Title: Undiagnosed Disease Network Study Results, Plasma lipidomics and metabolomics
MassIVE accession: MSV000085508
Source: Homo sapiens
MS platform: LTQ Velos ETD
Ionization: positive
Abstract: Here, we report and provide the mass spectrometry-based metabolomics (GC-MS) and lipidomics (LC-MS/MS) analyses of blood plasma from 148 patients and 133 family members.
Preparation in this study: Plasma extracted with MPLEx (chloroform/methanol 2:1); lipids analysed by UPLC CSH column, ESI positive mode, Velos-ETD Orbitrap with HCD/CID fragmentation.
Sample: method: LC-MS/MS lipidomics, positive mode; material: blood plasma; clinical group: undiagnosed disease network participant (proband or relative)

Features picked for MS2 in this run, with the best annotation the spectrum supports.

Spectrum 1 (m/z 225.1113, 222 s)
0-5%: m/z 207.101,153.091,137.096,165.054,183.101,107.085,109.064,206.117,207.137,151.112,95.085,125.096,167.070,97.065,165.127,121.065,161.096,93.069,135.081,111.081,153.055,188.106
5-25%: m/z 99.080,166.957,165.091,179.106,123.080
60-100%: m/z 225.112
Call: C12H17O4+; most likely C12H16O4 as [M+H]+. No structure assigned.
Peak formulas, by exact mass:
  225.112 precursor
  207.101 C12H15O3+
  183.101 C10H15O3+
  179.106 C11H15O2+
  167.070 C9H11O3+
  165.091 C10H13O2+
  165.054 C9H9O3+
  161.096 C11H13O+
  153.091 C9H13O2+
  153.055 C8H9O3+
  151.112 C10H15O+
  137.096 C9H13O+
  135.081 C9H11O+
  125.096 C8H13O+
  123.080 C8H11O+
  121.065 C8H9O+
  111.081 C7H11O+
  109.064 C7H9O+
  107.085 C8H11+
  99.080 C6H11O+
  97.065 C6H9O+
  95.085 C7H11+
  93.069 C7H9+

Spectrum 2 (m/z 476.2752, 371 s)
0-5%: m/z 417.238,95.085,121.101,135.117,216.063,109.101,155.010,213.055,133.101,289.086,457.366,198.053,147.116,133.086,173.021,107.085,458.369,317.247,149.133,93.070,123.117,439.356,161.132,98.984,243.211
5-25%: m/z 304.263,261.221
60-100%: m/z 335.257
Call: LPE 18:3, C23H42NO7P, [M+H]+; lysophosphatidylethanolamine by its class-specific fragments.
Peak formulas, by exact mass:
  335.257 C21H35O3+
  304.263 C20H34NO+
  261.221 C18H29O+

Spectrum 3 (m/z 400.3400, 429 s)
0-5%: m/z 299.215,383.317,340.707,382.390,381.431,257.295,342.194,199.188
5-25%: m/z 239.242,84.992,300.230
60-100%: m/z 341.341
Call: Ion formula C23H46NO4+; adduct and structure open.
Peak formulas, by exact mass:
  341.341 C22H45O2+
  84.992 C3HO3+

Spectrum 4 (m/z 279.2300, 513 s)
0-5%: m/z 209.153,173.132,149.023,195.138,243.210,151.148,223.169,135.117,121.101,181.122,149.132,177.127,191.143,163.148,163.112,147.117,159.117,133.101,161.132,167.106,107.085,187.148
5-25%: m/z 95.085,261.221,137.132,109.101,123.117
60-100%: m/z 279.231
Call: Ion formula C18H31O2+; adduct and structure open.
Peak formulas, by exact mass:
  279.231 precursor
  261.221 C18H29O+
  243.210 C18H27+
  223.169 C14H23O2+
  209.153 C13H21O2+
  195.138 C12H19O2+
  191.143 C13H19O+
  181.122 C11H17O2+
  177.127 C12H17O+
  167.106 C10H15O2+
  163.148 C12H19+
  163.112 C11H15O+
  161.132 C12H17+
  151.148 C11H19+
  149.132 C11H17+
  147.117 C11H15+
  137.132 C10H17+
  135.117 C10H15+
  133.101 C10H13+
  123.117 C9H15+
  121.101 C9H13+
  109.101 C8H13+
  107.085 C8H11+
  95.085 C7H11+

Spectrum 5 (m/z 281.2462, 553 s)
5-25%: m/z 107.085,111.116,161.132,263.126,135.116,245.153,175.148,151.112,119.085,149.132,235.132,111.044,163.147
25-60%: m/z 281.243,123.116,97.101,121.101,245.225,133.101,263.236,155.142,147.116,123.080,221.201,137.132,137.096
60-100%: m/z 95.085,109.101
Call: Ion formula C18H33O2+; adduct and structure open.
Peak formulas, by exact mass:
  281.243 precursor
  263.236 C18H31O+
  245.225 C18H29+
  163.147 C12H19+
  155.142 C10H19O+
  151.112 C10H15O+
  149.132 C11H17+
  147.116 C11H15+
  137.132 C10H17+
  137.096 C9H13O+
  135.116 C10H15+
  133.101 C10H13+
  123.116 C9H15+
  123.080 C8H11O+
  121.101 C9H13+
  119.085 C9H11+
  111.116 C8H15+
  111.044 C6H7O2+
  109.101 C8H13+
  107.085 C8H11+
  97.101 C7H13+
  95.085 C7H11+

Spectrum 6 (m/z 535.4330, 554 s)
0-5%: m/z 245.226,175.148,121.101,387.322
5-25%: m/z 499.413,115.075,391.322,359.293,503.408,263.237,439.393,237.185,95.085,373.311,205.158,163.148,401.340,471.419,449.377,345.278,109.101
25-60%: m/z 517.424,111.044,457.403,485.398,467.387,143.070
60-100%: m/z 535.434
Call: Best ion formula, uncertain: C33H59O5+.
Peak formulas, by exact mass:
  535.434 precursor
  517.424 C33H57O4+
  503.408 C32H55O4+
  499.413 C33H55O3+
  485.398 C32H53O3+
  471.419 C32H55O2+
  467.387 C32H51O2+
  457.403 C31H53O2+
  449.377 C32H49O+
  439.393 C31H51O+
  401.340 C27H45O2+
  359.293 C24H39O2+
  345.278 C23H37O2+
  263.237 C18H31O+
  245.226 C18H29+
  237.185 C15H25O2+
  205.158 C14H21O+
  175.148 C13H19+
  163.148 C12H19+
  143.070 C7H11O3+
  121.101 C9H13+
  115.075 C6H11O2+
  111.044 C6H7O2+
  109.101 C8H13+
  95.085 C7H11+

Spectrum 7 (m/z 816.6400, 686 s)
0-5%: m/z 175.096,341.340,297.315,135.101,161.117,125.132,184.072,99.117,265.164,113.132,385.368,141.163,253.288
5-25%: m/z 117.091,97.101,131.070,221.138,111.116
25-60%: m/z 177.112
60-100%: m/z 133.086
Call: C42H90NO13+; most likely C42H86O13 as [M+NH4]+. No structure assigned.
Peak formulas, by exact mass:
  221.138 C10H21O5+
  177.112 C8H17O4+
  133.086 C6H13O3+
  131.070 C6H11O3+
  117.091 C6H13O2+
  111.116 C8H15+
  97.101 C7H13+
Chance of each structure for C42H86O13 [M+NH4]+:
  CCCCCCCCCCCCCCCCCCOCCOCCOCCOCCOCCOCCOCCOCCOCCOCCOCCOCCO 49%
  not listed 51%

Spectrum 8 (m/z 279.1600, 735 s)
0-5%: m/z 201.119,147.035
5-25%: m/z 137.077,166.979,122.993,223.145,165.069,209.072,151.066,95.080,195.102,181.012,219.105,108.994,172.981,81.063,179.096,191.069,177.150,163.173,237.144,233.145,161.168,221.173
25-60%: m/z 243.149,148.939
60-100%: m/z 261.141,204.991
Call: Not annotated.

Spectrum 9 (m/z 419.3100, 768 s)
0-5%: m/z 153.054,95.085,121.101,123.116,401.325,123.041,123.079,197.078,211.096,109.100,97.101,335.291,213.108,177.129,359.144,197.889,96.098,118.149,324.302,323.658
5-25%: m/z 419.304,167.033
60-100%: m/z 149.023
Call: Unknown.

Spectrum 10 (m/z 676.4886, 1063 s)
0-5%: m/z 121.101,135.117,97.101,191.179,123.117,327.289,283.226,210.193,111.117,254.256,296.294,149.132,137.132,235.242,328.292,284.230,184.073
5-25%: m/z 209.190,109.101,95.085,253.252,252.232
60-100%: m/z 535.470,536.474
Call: [M+H]+ of PE 31:1, C36H70NO8P (rule-based lipid annotation).
Peak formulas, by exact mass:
  535.470 C34H63O4+
  253.252 C17H33O+
  252.232 C16H30NO+
  209.190 C14H25O+
  191.179 C14H23+
  135.117 C10H15+
  121.101 C9H13+
  109.101 C8H13+
  97.101 C7H13+
  95.085 C7H11+

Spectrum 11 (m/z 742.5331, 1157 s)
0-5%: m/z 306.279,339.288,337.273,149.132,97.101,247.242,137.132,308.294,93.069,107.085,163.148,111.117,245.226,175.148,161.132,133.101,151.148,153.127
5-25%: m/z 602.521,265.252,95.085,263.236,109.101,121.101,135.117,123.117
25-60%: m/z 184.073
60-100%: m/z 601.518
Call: Ion formula C41H77NO8P+; adduct and structure open. Class: Glycerophospholipids.
Peak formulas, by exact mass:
  601.518 C39H69O4+
  306.279 C20H36NO+
  265.252 C18H33O+
  263.236 C18H31O+
  184.073 C5H15NO4P+
  135.117 C10H15+
  123.117 C9H15+
  121.101 C9H13+
  109.101 C8H13+
  95.085 C7H11+

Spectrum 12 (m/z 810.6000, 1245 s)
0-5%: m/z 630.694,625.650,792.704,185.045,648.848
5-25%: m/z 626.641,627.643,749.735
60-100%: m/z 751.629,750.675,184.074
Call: Level 3: PC 38:4 | C46H84NO8P | [M+H]+.
Peak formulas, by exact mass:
  627.643 C44H83O+
  184.074 C5H15NO4P+

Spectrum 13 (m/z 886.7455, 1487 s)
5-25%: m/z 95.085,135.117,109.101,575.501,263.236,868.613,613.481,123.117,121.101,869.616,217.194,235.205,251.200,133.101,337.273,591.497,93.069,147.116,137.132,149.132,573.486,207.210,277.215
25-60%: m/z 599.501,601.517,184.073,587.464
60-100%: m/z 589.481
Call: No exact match. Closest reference: TG 51:4 ([M+NH4]+ 858.7545), shifted by +27.9949 (+CO). 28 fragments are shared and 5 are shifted. That gives C55H96O7 ([M+NH4]+). Treat the relationship as a lead only.
Peak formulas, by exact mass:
  613.481 C39H65O5+
  601.517 C39H69O4+
  599.501 C39H67O4+
  591.497 C37H67O5+
  589.481 C37H65O5+
  587.464 C37H63O5+
  575.501 C37H67O4+
  573.486 C37H65O4+
  337.273 C21H37O3+
  263.236 C18H31O+
  149.132 C11H17+
  147.116 C11H15+
  137.132 C10H17+
  135.117 C10H15+
  133.101 C10H13+
  123.117 C9H15+
  121.101 C9H13+
  109.101 C8H13+
  95.085 C7H11+
  93.069 C7H9+

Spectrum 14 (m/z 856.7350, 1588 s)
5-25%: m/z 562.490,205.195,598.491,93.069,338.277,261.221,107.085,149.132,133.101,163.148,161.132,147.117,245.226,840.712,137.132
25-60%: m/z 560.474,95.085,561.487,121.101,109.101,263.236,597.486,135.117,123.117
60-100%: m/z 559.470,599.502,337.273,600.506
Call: triacylglycerol; TG 51:5; C54H94O6; [M+NH4]+.
Peak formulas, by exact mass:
  599.502 C39H67O4+
  597.486 C39H65O4+
  561.487 C36H65O4+
  559.470 C36H63O4+
  337.273 C21H37O3+
  263.236 C18H31O+
  261.221 C18H29O+
  245.226 C18H29+
  205.195 C15H25+
  163.148 C12H19+
  161.132 C12H17+
  149.132 C11H17+
  147.117 C11H15+
  137.132 C10H17+
  135.117 C10H15+
  133.101 C10H13+
  123.117 C9H15+
  121.101 C9H13+
  109.101 C8H13+
  107.085 C8H11+
  95.085 C7H11+
  93.069 C7H9+

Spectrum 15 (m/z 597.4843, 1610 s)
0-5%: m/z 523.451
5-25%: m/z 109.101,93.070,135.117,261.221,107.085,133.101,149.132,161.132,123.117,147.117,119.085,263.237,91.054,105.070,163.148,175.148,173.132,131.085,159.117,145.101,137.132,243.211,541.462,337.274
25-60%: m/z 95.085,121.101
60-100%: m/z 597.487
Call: Ion formula C39H65O4+; adduct and structure open. Class: Glycerolipids.
Peak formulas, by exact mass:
  597.487 precursor
  523.451 C36H59O2+
  337.274 C21H37O3+
  263.237 C18H31O+
  261.221 C18H29O+
  243.211 C18H27+
  175.148 C13H19+
  173.132 C13H17+
  163.148 C12H19+
  161.132 C12H17+
  159.117 C12H15+
  149.132 C11H17+
  147.117 C11H15+
  145.101 C11H13+
  137.132 C10H17+
  135.117 C10H15+
  133.101 C10H13+
  131.085 C10H11+
  123.117 C9H15+
  121.101 C9H13+
  119.085 C9H11+
  109.101 C8H13+
  107.085 C8H11+
  105.070 C8H9+
  95.085 C7H11+
  93.070 C7H9+
  91.054 C7H7+

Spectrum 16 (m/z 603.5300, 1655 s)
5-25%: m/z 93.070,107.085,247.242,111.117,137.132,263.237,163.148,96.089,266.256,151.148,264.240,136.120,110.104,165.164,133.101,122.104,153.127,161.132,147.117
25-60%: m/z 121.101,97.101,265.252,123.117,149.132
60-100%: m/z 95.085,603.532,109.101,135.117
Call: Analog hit: DG 34:1 | [M+H-H2O]+ | delta +26.0157 | +C2H2. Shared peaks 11, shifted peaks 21. That gives C39H71O4+. The scaffold is a hypothesis.
Peak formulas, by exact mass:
  603.532 precursor
  265.252 C18H33O+
  247.242 C18H31+
  165.164 C12H21+
  163.148 C12H19+
  161.132 C12H17+
  151.148 C11H19+
  149.132 C11H17+
  147.117 C11H15+
  137.132 C10H17+
  135.117 C10H15+
  133.101 C10H13+
  123.117 C9H15+
  121.101 C9H13+
  111.117 C8H15+
  109.101 C8H13+
  107.085 C8H11+
  97.101 C7H13+
  95.085 C7H11+
  93.070 C7H9+

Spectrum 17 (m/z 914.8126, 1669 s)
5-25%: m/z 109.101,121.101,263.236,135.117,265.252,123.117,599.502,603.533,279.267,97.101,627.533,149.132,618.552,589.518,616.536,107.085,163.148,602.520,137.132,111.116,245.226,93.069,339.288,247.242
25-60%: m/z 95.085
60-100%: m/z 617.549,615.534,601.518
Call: [M+NH4]+ of TG 55:4, C58H104O6 (rule-based lipid annotation).
Peak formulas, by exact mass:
  627.533 C41H71O4+
  617.549 C40H73O4+
  615.534 C40H71O4+
  603.533 C39H71O4+
  601.518 C39H69O4+
  599.502 C39H67O4+
  589.518 C38H69O4+
  339.288 C21H39O3+
  279.267 C19H35O+
  265.252 C18H33O+
  263.236 C18H31O+
  247.242 C18H31+
  245.226 C18H29+
  163.148 C12H19+
  149.132 C11H17+
  137.132 C10H17+
  135.117 C10H15+
  123.117 C9H15+
  121.101 C9H13+
  111.116 C8H15+
  109.101 C8H13+
  107.085 C8H11+
  97.101 C7H13+
  95.085 C7H11+
  93.069 C7H9+

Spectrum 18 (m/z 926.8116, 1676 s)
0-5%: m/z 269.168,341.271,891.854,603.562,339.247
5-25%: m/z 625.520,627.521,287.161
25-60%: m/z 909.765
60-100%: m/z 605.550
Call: Ion formula C59H108NO6+; adduct and structure open. Class: Glycerolipids.
Peak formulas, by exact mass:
  627.521 C40H69NO4+•
  605.550 C39H73O4+

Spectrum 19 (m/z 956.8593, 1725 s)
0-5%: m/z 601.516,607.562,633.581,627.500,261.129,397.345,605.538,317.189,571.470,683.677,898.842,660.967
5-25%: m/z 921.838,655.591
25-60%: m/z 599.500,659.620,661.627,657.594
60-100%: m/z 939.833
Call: Ion formula C61H114NO6+; adduct and structure open. Class: Glycerolipids.
Peak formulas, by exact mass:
  939.833 C61H111O6+
  659.620 C43H81NO3+•
  601.516 C39H69O4+
  599.500 C39H67O4+

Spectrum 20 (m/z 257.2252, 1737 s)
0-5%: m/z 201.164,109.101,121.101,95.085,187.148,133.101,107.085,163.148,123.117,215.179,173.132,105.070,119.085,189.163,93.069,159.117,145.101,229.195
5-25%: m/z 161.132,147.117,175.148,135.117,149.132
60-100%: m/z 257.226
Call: Ion formula C19H29+; adduct and structure open. Class: Steroids and steroid derivatives.
Peak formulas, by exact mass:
  257.226 precursor
  229.195 C17H25+
  215.179 C16H23+
  201.164 C15H21+
  189.163 C14H21+
  187.148 C14H19+
  175.148 C13H19+
  173.132 C13H17+
  163.148 C12H19+
  161.132 C12H17+
  159.117 C12H15+
  149.132 C11H17+
  147.117 C11H15+
  145.101 C11H13+
  135.117 C10H15+
  133.101 C10H13+
  123.117 C9H15+
  121.101 C9H13+
  119.085 C9H11+
  109.101 C8H13+
  107.085 C8H11+
  105.070 C8H9+
  95.085 C7H11+
  93.069 C7H9+

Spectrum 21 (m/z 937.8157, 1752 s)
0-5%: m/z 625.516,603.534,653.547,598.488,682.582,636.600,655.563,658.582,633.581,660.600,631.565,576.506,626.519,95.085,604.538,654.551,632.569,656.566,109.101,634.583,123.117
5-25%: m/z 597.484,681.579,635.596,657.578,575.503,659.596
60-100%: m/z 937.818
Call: C59H110NaO6+; most likely C59H110O6 as [M+Na]+. No structure assigned. Class: Glycerolipids.
Peak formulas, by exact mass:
  937.818 precursor
  681.579 C43H78NaO4+
  659.596 C43H79O4+
  653.547 C41H74NaO4+
  635.596 C41H79O4+
  633.581 C41H77O4+
  631.565 C41H75O4+
  625.516 C39H70NaO4+
  603.534 C39H71O4+
  597.484 C37H66NaO4+
  575.503 C37H67O4+
  123.117 C9H15+
  109.101 C8H13+
  95.085 C7H11+
